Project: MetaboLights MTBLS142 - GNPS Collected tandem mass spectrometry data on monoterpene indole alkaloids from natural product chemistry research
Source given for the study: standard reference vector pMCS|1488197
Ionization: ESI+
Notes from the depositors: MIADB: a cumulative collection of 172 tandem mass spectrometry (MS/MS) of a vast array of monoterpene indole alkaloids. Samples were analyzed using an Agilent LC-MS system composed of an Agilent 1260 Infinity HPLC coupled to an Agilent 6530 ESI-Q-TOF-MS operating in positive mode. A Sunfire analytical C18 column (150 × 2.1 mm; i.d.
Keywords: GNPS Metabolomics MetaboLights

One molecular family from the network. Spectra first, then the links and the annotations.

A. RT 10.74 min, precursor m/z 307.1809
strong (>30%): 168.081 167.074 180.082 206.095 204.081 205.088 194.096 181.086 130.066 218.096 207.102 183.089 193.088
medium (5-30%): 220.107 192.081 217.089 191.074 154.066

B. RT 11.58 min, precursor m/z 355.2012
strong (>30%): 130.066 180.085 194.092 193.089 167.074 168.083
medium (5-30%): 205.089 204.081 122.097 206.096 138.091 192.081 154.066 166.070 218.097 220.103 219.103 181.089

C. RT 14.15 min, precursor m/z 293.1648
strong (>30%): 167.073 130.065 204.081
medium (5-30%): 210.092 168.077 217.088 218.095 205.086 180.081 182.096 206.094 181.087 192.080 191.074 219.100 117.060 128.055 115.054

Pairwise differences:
A to B: +48.020, +CH4O2
C to B: +62.036, +C2H6O2

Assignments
B: Tabernaemontanine, C21H26N2O3, [M+H]+, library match (level 2). SMILES CCC1CN(C)C2Cc3c([nH]c4ccccc34)C(=O)CC1C2C(=O)OC. Compound class: Alkaloids and derivatives / Vobasan alkaloids.
A: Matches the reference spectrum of C-fluorocurarine. Formula C20H23N2O, ion [M]+, structure c12ccccc1N=C1C(C=O)C3CC4C12CC[N+]4(C)CC3=CC.
C: Composition C19H21N2O+; not identified further. Class: Indoles and derivatives.
